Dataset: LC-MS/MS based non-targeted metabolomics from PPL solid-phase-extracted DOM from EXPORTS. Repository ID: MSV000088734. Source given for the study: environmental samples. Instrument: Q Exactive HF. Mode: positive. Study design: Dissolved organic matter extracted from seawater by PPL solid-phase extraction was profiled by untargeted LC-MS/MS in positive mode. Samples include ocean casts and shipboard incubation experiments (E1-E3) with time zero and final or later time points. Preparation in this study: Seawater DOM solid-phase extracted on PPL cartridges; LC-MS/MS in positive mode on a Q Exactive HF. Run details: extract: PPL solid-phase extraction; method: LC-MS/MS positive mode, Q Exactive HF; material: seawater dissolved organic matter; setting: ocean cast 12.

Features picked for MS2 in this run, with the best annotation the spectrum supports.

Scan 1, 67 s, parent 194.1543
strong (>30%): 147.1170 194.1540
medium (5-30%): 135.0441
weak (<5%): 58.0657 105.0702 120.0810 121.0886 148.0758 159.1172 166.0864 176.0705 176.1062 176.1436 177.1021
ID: Ion formula C12H20NO+; adduct and structure open.
Peak formulas, by exact mass: 58.0657 = C3H8N+; 105.0702 = C8H9+ (loss of C4H11NO); 147.1170 = C11H15+ (loss of CH5NO); 159.1172 = C12H15+ (loss of H2O + NH3); 194.1540 = C12H20NO+ precursor

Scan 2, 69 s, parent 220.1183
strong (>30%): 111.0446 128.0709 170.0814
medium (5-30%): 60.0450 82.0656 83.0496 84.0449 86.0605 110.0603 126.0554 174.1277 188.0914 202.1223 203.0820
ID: C9H18NO5+; most likely C9H17NO5 as [M+H]+. No structure assigned.
Peak formulas, by exact mass: 60.0450 = C2H6NO+; 82.0656 = C5H8N+; 83.0496 = C5H7O+; 84.0449 = C4H6NO+; 86.0605 = C4H8NO+; 110.0603 = C6H8NO+; 111.0446 = C6H7O2+; 126.0554 = C6H8NO2+ (loss of C3H10O3); 128.0709 = C6H10NO2+ (loss of C3H8O3); 170.0814 = C8H12NO3+ (loss of CH6O2)

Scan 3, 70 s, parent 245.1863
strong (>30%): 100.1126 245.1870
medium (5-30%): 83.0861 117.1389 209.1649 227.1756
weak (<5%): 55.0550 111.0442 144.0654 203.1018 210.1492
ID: C12H25N2O3+; most likely C12H24N2O3 as [M+H]+. No structure assigned.
Peak formulas, by exact mass: 55.0550 = C4H7+; 83.0861 = C6H11+; 100.1126 = C6H14N+; 117.1389 = C6H17N2+; 144.0654 = C6H10NO3+; 209.1649 = C12H21N2O+ (loss of 2 H2O); 227.1756 = C12H23N2O2+ (loss of H2O); 245.1870 = C12H25N2O3+ precursor
Structure candidates for C12H24N2O3 [M+H]+, most likely first: 22% 6-(6-aminohexylamino)-6-oxohexanoic acid, NCCCCCCNC(=O)CCCCC(=O)O (in silico); 78% other

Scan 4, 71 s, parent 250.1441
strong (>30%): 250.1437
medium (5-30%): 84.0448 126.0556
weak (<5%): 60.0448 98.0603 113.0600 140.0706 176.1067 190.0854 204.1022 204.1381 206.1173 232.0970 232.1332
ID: Ion formula C14H20NO3+; adduct and structure open.
Peak formulas, by exact mass: 60.0448 = C2H6NO+; 84.0448 = C4H6NO+; 98.0603 = C5H8NO+; 113.0600 = C6H9O2+; 126.0556 = C6H8NO2+; 140.0706 = C7H10NO2+; 176.1067 = C11H14NO+ (loss of C3H6O2); 204.1022 = C12H14NO2+ (loss of C2H6O); 204.1381 = C13H18NO+ (loss of CH2O2); 232.1332 = C14H18NO2+ (loss of H2O); 250.1437 = C14H20NO3+ precursor

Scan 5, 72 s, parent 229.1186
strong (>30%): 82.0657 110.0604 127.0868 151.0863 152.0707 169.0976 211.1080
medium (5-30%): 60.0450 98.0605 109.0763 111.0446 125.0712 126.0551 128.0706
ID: Ion formula C10H17N2O4+; adduct and structure open.
Peak formulas, by exact mass: 60.0450 = C2H6NO+; 82.0657 = C5H8N+; 98.0605 = C5H8NO+; 109.0763 = C6H9N2+; 110.0604 = C6H8NO+; 111.0446 = C6H7O2+; 125.0712 = C6H9N2O+; 126.0551 = C6H8NO2+; 127.0868 = C6H11N2O+; 128.0706 = C6H10NO2+; 151.0863 = C8H11N2O+ (loss of C2H6O3); 152.0707 = C8H10NO2+ (loss of C2H7NO2); 169.0976 = C8H13N2O2+ (loss of C2H4O2); 211.1080 = C10H15N2O3+ (loss of H2O)
Structure candidates for C10H18N2O5 [M+H-H2O]+, most likely first: 5% CC(=O)NC1C(O)OC(C)C(O)C1NC(C)=O; 5% 2,4-diacetamido-2,4,6-trideoxy-altrose, CC(=O)NC1C(C)OC(O)C(NC(C)=O)C1O; 90% other

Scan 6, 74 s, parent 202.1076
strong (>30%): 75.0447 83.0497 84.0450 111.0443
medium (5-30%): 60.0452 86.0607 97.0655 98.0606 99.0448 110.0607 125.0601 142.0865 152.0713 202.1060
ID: Ion formula C9H16NO4+; adduct and structure open.
Peak formulas, by exact mass: 60.0452 = C2H6NO+; 75.0447 = C3H7O2+; 83.0497 = C5H7O+; 84.0450 = C4H6NO+; 86.0607 = C4H8NO+; 97.0655 = C6H9O+; 98.0606 = C5H8NO+; 99.0448 = C5H7O2+; 110.0607 = C6H8NO+ (loss of C3H8O3); 111.0443 = C6H7O2+ (loss of C3H9NO2); 125.0601 = C7H9O2+ (loss of C2H7NO2); 142.0865 = C7H12NO2+ (loss of C2H4O2); 152.0713 = C8H10NO2+ (loss of CH6O2); 202.1060 = C9H16NO4+ precursor

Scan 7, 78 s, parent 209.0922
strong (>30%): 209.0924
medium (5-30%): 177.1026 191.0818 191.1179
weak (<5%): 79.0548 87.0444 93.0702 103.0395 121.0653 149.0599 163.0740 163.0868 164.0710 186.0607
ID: Ion formula C10H13N2O3+; adduct and structure open.
Peak formulas, by exact mass: 79.0548 = C6H7+; 87.0444 = C4H7O2+; 93.0702 = C7H9+; 103.0395 = C4H7O3+; 121.0653 = C8H9O+ (loss of C2H4N2O2); 149.0599 = C9H9O2+ (loss of CH4N2O); 163.0868 = C9H11N2O+ (loss of CH2O2); 164.0710 = C9H10NO2+ (loss of CH3NO); 191.0818 = C10H11N2O2+ (loss of H2O); 209.0924 = C10H13N2O3+ precursor
Structure candidates for C10H12N2O3 [M+H]+, most likely first: 37% Allobarbital, C=CCC1(CC=C)C(=O)NC(=O)NC1=O; 63% other

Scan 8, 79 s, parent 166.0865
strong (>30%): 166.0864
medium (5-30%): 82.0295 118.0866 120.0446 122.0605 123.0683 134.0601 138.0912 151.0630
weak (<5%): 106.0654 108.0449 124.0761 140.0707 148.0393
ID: Ion formula C9H12NO2+; adduct and structure open.
Peak formulas, by exact mass: 82.0295 = C4H4NO+ (loss of C5H8O); 106.0654 = C7H8N+ (loss of C2H4O2); 108.0449 = C6H6NO+ (loss of C3H6O); 120.0446 = C7H6NO+ (loss of C2H6O); 122.0605 = C7H8NO+ (loss of C2H4O); 123.0683 = C7H9NO+•; 124.0761 = C7H10NO+ (loss of C2H2O); 134.0601 = C8H8NO+ (loss of CH4O); 138.0912 = C8H12NO+ (loss of CO); 140.0707 = C7H10NO2+ (loss of C2H2); 151.0630 = C8H9NO2+•; 166.0864 = C9H12NO2+ precursor

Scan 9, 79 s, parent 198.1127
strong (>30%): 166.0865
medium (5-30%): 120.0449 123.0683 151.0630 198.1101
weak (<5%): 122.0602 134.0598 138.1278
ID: C10H16NO3+; most likely C10H15NO3 as [M+H]+. No structure assigned.
Peak formulas, by exact mass: 120.0449 = C7H6NO+ (loss of C3H10O2); 151.0630 = C8H9NO2+•; 166.0865 = C9H12NO2+ (loss of CH4O)

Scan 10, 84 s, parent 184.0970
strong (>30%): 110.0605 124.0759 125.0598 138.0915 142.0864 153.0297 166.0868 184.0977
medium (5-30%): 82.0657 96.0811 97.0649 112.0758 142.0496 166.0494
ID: Ion formula C9H14NO3+; adduct and structure open.
Peak formulas, by exact mass: 82.0657 = C5H8N+; 96.0811 = C6H10N+ (loss of C3H4O3); 97.0649 = C6H9O+ (loss of C3H5NO2); 110.0605 = C6H8NO+ (loss of C3H6O2); 112.0758 = C6H10NO+ (loss of C3H4O2); 124.0759 = C7H10NO+ (loss of C2H4O2); 125.0598 = C7H9O2+ (loss of C2H5NO); 138.0915 = C8H12NO+ (loss of CH2O2); 142.0496 = C6H8NO3+ (loss of C3H6); 142.0864 = C7H12NO2+ (loss of C2H2O); 166.0868 = C9H12NO2+ (loss of H2O); 184.0977 = C9H14NO3+ precursor

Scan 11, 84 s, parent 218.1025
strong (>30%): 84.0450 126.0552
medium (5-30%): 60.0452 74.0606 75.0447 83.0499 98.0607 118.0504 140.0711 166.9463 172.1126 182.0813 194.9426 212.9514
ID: Ion formula C9H16NO5+; adduct and structure open.
Peak formulas, by exact mass: 60.0452 = C2H6NO+; 74.0606 = C3H8NO+; 75.0447 = C3H7O2+; 83.0499 = C5H7O+; 84.0450 = C4H6NO+; 98.0607 = C5H8NO+; 118.0504 = C4H8NO3+; 126.0552 = C6H8NO2+ (loss of C3H8O3); 140.0711 = C7H10NO2+ (loss of C2H6O3); 182.0813 = C9H12NO3+ (loss of 2 H2O)
Structure candidates for C9H17NO6 [M+H-H2O]+, most likely first: 16% COCC1OC(O)C(NC(C)=O)C(O)C1O; 5% COC1C(CO)OC(O)C(NC(C)=O)C1O; 3% COC1C(O)C(CO)OC(O)C1NC(C)=O; 76% other

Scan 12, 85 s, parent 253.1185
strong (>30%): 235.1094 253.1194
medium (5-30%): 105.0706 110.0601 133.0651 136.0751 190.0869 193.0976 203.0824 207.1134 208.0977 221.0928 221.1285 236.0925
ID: Ion formula C12H17N2O4+; adduct and structure open.
Peak formulas, by exact mass: 105.0706 = C8H9+; 110.0601 = C6H8NO+; 133.0651 = C9H9O+; 190.0869 = C11H12NO2+ (loss of CH5NO2); 193.0976 = C10H13N2O2+ (loss of C2H4O2); 203.0824 = C11H11N2O2+ (loss of CH6O2); 207.1134 = C11H15N2O2+ (loss of CH2O2); 208.0977 = C11H14NO3+ (loss of CH3NO); 221.0928 = C11H13N2O3+ (loss of CH4O); 235.1094 = C12H15N2O3+ (loss of H2O); 236.0925 = C12H14NO4+ (loss of NH3); 253.1194 = C12H17N2O4+ precursor

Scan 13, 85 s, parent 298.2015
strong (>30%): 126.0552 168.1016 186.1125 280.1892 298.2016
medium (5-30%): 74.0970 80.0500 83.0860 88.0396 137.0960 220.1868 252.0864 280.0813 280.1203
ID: Ion formula C16H28NO4+; adduct and structure open.
Peak formulas, by exact mass: 74.0970 = C4H12N+; 80.0500 = C5H6N+; 83.0860 = C6H11+; 88.0396 = C3H6NO2+; 126.0552 = C6H8NO2+; 137.0960 = C9H13O+; 168.1016 = C9H14NO2+; 186.1125 = C9H16NO3+; 298.2016 = C16H28NO4+ precursor

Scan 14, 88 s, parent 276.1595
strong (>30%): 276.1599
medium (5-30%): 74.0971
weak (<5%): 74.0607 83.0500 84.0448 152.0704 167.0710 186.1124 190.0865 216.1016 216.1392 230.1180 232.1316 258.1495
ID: Ion formula C16H22NO3+; adduct and structure open.
Peak formulas, by exact mass: 74.0607 = C3H8NO+; 74.0971 = C4H12N+; 83.0500 = C5H7O+; 84.0448 = C4H6NO+; 152.0704 = C8H10NO2+; 167.0710 = C9H11O3+; 186.1124 = C9H16NO3+ (loss of C7H6); 190.0865 = C11H12NO2+ (loss of C5H10O); 216.1392 = C14H18NO+ (loss of C2H4O2); 230.1180 = C14H16NO2+ (loss of C2H6O); 258.1495 = C16H20NO2+ (loss of H2O); 276.1599 = C16H22NO3+ precursor

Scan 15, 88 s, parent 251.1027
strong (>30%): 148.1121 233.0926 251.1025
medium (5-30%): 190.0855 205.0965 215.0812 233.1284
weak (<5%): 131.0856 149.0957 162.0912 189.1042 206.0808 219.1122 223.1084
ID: Ion formula C12H15N2O4+; adduct and structure open.
Peak formulas, by exact mass: 131.0856 = C10H11+; 148.1121 = C10H14N+; 149.0957 = C10H13O+; 162.0912 = C10H12NO+ (loss of C2H3NO3); 223.1084 = C11H15N2O3+ (loss of CO); 233.0926 = C12H13N2O3+ (loss of H2O); 251.1025 = C12H15N2O4+ precursor

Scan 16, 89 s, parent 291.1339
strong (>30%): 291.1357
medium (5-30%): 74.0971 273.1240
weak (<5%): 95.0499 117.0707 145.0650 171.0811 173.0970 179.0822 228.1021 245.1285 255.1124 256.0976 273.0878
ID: Ion formula C15H19N2O4+; adduct and structure open.
Peak formulas, by exact mass: 74.0971 = C4H12N+; 95.0499 = C6H7O+; 117.0707 = C9H9+; 145.0650 = C10H9O+; 171.0811 = C12H11O+; 173.0970 = C12H13O+; 179.0822 = C9H11N2O2+; 228.1021 = C14H14NO2+ (loss of CH5NO2); 245.1285 = C14H17N2O2+ (loss of CH2O2); 256.0976 = C15H14NO3+ (loss of H2O + NH3); 273.1240 = C15H17N2O3+ (loss of H2O); 291.1357 = C15H19N2O4+ precursor

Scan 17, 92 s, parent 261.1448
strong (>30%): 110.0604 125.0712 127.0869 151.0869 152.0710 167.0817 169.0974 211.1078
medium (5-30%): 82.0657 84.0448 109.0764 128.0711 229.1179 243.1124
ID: C11H21N2O5+; most likely C11H20N2O5 as [M+H]+. No structure assigned. Class: Organooxygen compounds.
Peak formulas, by exact mass: 82.0657 = C5H8N+; 84.0448 = C4H6NO+; 109.0764 = C6H9N2+; 110.0604 = C6H8NO+; 125.0712 = C6H9N2O+; 127.0869 = C6H11N2O+; 128.0711 = C6H10NO2+; 151.0869 = C8H11N2O+; 152.0710 = C8H10NO2+; 167.0817 = C8H11N2O2+ (loss of C3H10O3); 169.0974 = C8H13N2O2+ (loss of C3H8O3); 211.1078 = C10H15N2O3+ (loss of CH6O2)

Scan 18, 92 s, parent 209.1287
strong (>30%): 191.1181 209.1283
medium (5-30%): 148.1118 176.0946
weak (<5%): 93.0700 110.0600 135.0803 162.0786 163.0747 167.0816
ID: Ion formula C11H17N2O2+; adduct and structure open.
Peak formulas, by exact mass: 110.0600 = C6H8NO+ (loss of C5H9NO); 135.0803 = C9H11O+ (loss of C2H6N2O); 148.1118 = C10H14N+ (loss of CH3NO2); 191.1181 = C11H15N2O+ (loss of H2O); 209.1283 = C11H17N2O2+ precursor

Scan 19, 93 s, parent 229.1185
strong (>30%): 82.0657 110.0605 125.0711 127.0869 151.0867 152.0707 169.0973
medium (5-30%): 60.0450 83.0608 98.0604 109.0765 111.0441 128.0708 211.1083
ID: Ion formula C10H17N2O4+; adduct and structure open.
Peak formulas, by exact mass: 60.0450 = C2H6NO+; 82.0657 = C5H8N+; 83.0608 = C4H7N2+; 98.0604 = C5H8NO+; 109.0765 = C6H9N2+; 110.0605 = C6H8NO+; 111.0441 = C6H7O2+; 125.0711 = C6H9N2O+; 127.0869 = C6H11N2O+; 128.0708 = C6H10NO2+; 151.0867 = C8H11N2O+ (loss of C2H6O3); 152.0707 = C8H10NO2+ (loss of C2H7NO2); 169.0973 = C8H13N2O2+ (loss of C2H4O2); 211.1083 = C10H15N2O3+ (loss of H2O)

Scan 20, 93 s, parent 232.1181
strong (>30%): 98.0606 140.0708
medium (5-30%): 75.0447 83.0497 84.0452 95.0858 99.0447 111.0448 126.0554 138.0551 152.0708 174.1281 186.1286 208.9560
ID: Ion formula C10H18NO5+; adduct and structure open.
Peak formulas, by exact mass: 75.0447 = C3H7O2+; 83.0497 = C5H7O+; 84.0452 = C4H6NO+; 95.0858 = C7H11+; 98.0606 = C5H8NO+; 99.0447 = C5H7O2+; 111.0448 = C6H7O2+; 126.0554 = C6H8NO2+; 138.0551 = C7H8NO2+ (loss of C3H10O3); 140.0708 = C7H10NO2+ (loss of C3H8O3); 152.0708 = C8H10NO2+ (loss of C2H8O3)

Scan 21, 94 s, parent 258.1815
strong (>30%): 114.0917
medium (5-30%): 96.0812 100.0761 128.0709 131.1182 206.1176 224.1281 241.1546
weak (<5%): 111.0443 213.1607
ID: C12H24N3O3+; most likely C12H23N3O3 as [M+H]+. No structure assigned. Class: Fatty Acyls.
Peak formulas, by exact mass: 96.0812 = C6H10N+; 100.0761 = C5H10NO+; 111.0443 = C6H7O2+; 114.0917 = C6H12NO+; 128.0709 = C6H10NO2+; 131.1182 = C6H15N2O+; 241.1546 = C12H21N2O3+ (loss of NH3)
Structure candidates for C12H23N3O3 [M+H]+, most likely first: 18% NC(=O)CCCCCNC(=O)CCCCC(N)=O (in silico); 82% other

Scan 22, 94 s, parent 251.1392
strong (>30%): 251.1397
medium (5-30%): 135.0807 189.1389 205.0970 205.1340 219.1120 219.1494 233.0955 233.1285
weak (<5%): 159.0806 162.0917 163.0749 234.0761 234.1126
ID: Ion formula C13H19N2O3+; adduct and structure open.
Peak formulas, by exact mass: 135.0807 = C9H11O+; 159.0806 = C11H11O+ (loss of C2H8N2O2); 162.0917 = C10H12NO+ (loss of C3H7NO2); 189.1389 = C12H17N2+ (loss of CH2O3); 205.0970 = C11H13N2O2+ (loss of C2H6O); 205.1340 = C12H17N2O+ (loss of CH2O2); 233.1285 = C13H17N2O2+ (loss of H2O); 234.1126 = C13H16NO3+ (loss of NH3); 251.1397 = C13H19N2O3+ precursor

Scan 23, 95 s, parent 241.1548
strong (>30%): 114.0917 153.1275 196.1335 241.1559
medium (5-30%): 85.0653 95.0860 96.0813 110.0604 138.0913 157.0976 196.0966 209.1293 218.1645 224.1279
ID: Ion formula C12H21N2O3+; adduct and structure open.
Peak formulas, by exact mass: 85.0653 = C5H9O+; 95.0860 = C7H11+; 96.0813 = C6H10N+; 110.0604 = C6H8NO+; 114.0917 = C6H12NO+; 138.0913 = C8H12NO+; 153.1275 = C10H17O+ (loss of C2H4N2O2); 157.0976 = C7H13N2O2+ (loss of C5H8O); 196.0966 = C10H14NO3+ (loss of C2H7N); 196.1335 = C11H18NO2+ (loss of CH3NO); 209.1293 = C11H17N2O2+ (loss of CH4O); 241.1559 = C12H21N2O3+ precursor

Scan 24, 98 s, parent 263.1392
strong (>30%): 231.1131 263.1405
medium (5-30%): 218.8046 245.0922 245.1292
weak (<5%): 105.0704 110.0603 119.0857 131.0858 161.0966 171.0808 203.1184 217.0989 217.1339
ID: Ion formula C14H19N2O3+; adduct and structure open.
Peak formulas, by exact mass: 105.0704 = C8H9+; 110.0603 = C6H8NO+; 119.0857 = C9H11+; 131.0858 = C10H11+; 161.0966 = C11H13O+; 171.0808 = C12H11O+ (loss of C2H8N2O2); 203.1184 = C12H15N2O+ (loss of C2H4O2); 217.0989 = C12H13N2O2+ (loss of C2H6O); 217.1339 = C13H17N2O+ (loss of CH2O2); 231.1131 = C13H15N2O2+ (loss of CH4O); 245.1292 = C14H17N2O2+ (loss of H2O); 263.1405 = C14H19N2O3+ precursor

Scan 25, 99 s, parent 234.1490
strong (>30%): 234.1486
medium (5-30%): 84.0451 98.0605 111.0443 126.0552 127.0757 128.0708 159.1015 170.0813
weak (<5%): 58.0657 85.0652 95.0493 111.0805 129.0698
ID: Ion formula C14H20NO2+; adduct and structure open.
Peak formulas, by exact mass: 58.0657 = C3H8N+; 84.0451 = C4H6NO+; 85.0652 = C5H9O+; 95.0493 = C6H7O+; 98.0605 = C5H8NO+; 111.0443 = C6H7O2+; 111.0805 = C7H11O+; 126.0552 = C6H8NO2+; 127.0757 = C7H11O2+; 128.0708 = C6H10NO2+; 129.0698 = C10H9+; 234.1486 = C14H20NO2+ precursor

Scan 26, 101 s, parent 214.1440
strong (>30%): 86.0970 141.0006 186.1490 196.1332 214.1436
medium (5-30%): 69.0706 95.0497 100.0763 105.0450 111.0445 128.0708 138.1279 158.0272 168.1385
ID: Ion formula C11H20NO3+; adduct and structure open.
Peak formulas, by exact mass: 69.0706 = C5H9+; 86.0970 = C5H12N+; 95.0497 = C6H7O+; 100.0763 = C5H10NO+; 111.0445 = C6H7O2+; 128.0708 = C6H10NO2+ (loss of C5H10O); 138.1279 = C9H16N+ (loss of C2H4O3); 168.1385 = C10H18NO+ (loss of CH2O2); 186.1490 = C10H20NO2+ (loss of CO); 196.1332 = C11H18NO2+ (loss of H2O); 214.1436 = C11H20NO3+ precursor

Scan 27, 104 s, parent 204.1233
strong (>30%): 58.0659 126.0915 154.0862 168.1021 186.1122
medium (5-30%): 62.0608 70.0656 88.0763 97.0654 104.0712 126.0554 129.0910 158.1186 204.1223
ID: Ion formula C9H18NO4+; adduct and structure open. Class: Carboxylic acids and derivatives.
Peak formulas, by exact mass: 58.0659 = C3H8N+; 62.0608 = C2H8NO+; 70.0656 = C4H8N+; 88.0763 = C4H10NO+; 97.0654 = C6H9O+; 104.0712 = C4H10NO2+; 126.0554 = C6H8NO2+ (loss of C3H10O2); 126.0915 = C7H12NO+ (loss of C2H6O3); 129.0910 = C7H13O2+ (loss of C2H5NO2); 154.0862 = C8H12NO2+ (loss of CH6O2); 158.1186 = C8H16NO2+ (loss of CH2O2); 168.1021 = C9H14NO2+ (loss of 2 H2O); 186.1122 = C9H16NO3+ (loss of H2O); 204.1223 = C9H18NO4+ precursor

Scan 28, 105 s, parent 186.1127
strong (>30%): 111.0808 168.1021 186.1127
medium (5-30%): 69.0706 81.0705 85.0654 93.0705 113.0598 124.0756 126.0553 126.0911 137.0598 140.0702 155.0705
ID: Ion formula C9H16NO3+; adduct and structure open.
Peak formulas, by exact mass: 69.0706 = C5H9+; 81.0705 = C6H9+; 85.0654 = C5H9O+; 93.0705 = C7H9+ (loss of C2H7NO3); 111.0808 = C7H11O+ (loss of C2H5NO2); 113.0598 = C6H9O2+ (loss of C3H7NO); 124.0756 = C7H10NO+ (loss of C2H6O2); 126.0553 = C6H8NO2+ (loss of C3H8O); 126.0911 = C7H12NO+ (loss of C2H4O2); 137.0598 = C8H9O2+ (loss of CH7NO); 140.0702 = C7H10NO2+ (loss of C2H6O); 155.0705 = C8H11O3+ (loss of CH5N); 168.1021 = C9H14NO2+ (loss of H2O); 186.1127 = C9H16NO3+ precursor

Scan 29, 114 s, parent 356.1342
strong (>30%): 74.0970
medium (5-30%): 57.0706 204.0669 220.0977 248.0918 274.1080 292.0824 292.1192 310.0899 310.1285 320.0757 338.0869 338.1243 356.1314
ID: Ion formula C16H22NO8+; adduct and structure open.
Peak formulas, by exact mass: 57.0706 = C4H9+; 74.0970 = C4H12N+; 204.0669 = C11H10NO3+; 220.0977 = C12H14NO3+; 248.0918 = C13H14NO4+; 274.1080 = C15H16NO4+ (loss of CH6O4); 292.0824 = C14H14NO6+ (loss of C2H8O2); 292.1192 = C15H18NO5+ (loss of CH2O2 + H2O); 338.1243 = C16H20NO7+ (loss of H2O); 356.1314 = C16H22NO8+ precursor

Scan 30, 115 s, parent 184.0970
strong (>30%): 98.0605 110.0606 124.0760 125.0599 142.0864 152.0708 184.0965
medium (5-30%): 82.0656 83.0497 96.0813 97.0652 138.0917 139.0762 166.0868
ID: Ion formula C9H14NO3+; adduct and structure open.
Peak formulas, by exact mass: 82.0656 = C5H8N+; 83.0497 = C5H7O+; 96.0813 = C6H10N+ (loss of C3H4O3); 97.0652 = C6H9O+ (loss of C3H5NO2); 98.0605 = C5H8NO+ (loss of C4H6O2); 110.0606 = C6H8NO+ (loss of C3H6O2); 124.0760 = C7H10NO+ (loss of C2H4O2); 125.0599 = C7H9O2+ (loss of C2H5NO); 138.0917 = C8H12NO+ (loss of CH2O2); 139.0762 = C8H11O2+ (loss of CH3NO); 142.0864 = C7H12NO2+ (loss of C2H2O); 152.0708 = C8H10NO2+ (loss of CH4O); 166.0868 = C9H12NO2+ (loss of H2O); 184.0965 = C9H14NO3+ precursor

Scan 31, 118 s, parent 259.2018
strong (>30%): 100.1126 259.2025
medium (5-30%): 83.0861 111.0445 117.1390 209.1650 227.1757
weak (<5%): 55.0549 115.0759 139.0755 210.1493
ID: C13H27N2O3+; most likely C13H26N2O3 as [M+H]+. No structure assigned. Class: Fatty Acyls.
Peak formulas, by exact mass: 55.0549 = C4H7+; 83.0861 = C6H11+; 100.1126 = C6H14N+; 111.0445 = C6H7O2+; 115.0759 = C6H11O2+; 117.1390 = C6H17N2+; 209.1650 = C12H21N2O+ (loss of CH6O2); 210.1493 = C12H20NO2+ (loss of CH7NO); 227.1757 = C12H23N2O2+ (loss of CH4O); 259.2025 = C13H27N2O3+ precursor
Structure candidates for C13H26N2O3 [M+H]+, most likely first: 45% methyl 6-(6-aminohexylamino)-6-oxohexanoate, COC(=O)CCCCC(=O)NCCCCCCN; 18% 7-(6-aminohexylamino)-7-oxoheptanoic acid, NCCCCCCNC(=O)CCCCCC(=O)O; 37% other

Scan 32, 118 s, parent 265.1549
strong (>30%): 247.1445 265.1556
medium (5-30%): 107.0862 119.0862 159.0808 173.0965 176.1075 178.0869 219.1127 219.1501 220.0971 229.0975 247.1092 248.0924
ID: Ion formula C14H21N2O3+; adduct and structure open.
Peak formulas, by exact mass: 107.0862 = C8H11+; 119.0862 = C9H11+; 159.0808 = C11H11O+; 173.0965 = C12H13O+ (loss of C2H8N2O2); 176.1075 = C11H14NO+ (loss of C3H7NO2); 178.0869 = C10H12NO2+ (loss of C4H9NO); 219.1127 = C12H15N2O2+ (loss of C2H6O); 219.1501 = C13H19N2O+ (loss of CH2O2); 220.0971 = C12H14NO3+ (loss of C2H7N); 247.1445 = C14H19N2O2+ (loss of H2O); 265.1556 = C14H21N2O3+ precursor

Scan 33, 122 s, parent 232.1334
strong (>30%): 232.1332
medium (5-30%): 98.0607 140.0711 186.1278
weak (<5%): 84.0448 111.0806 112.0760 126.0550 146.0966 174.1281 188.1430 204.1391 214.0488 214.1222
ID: Ion formula C14H18NO2+; adduct and structure open.
Peak formulas, by exact mass: 84.0448 = C4H6NO+; 98.0607 = C5H8NO+; 111.0806 = C7H11O+; 112.0760 = C6H10NO+; 126.0550 = C6H8NO2+; 140.0711 = C7H10NO2+ (loss of C7H8); 146.0966 = C10H12N+ (loss of C4H6O2); 174.1281 = C12H16N+ (loss of C2H2O2); 186.1278 = C13H16N+ (loss of CH2O2); 204.1391 = C13H18NO+ (loss of CO); 232.1332 = C14H18NO2+ precursor
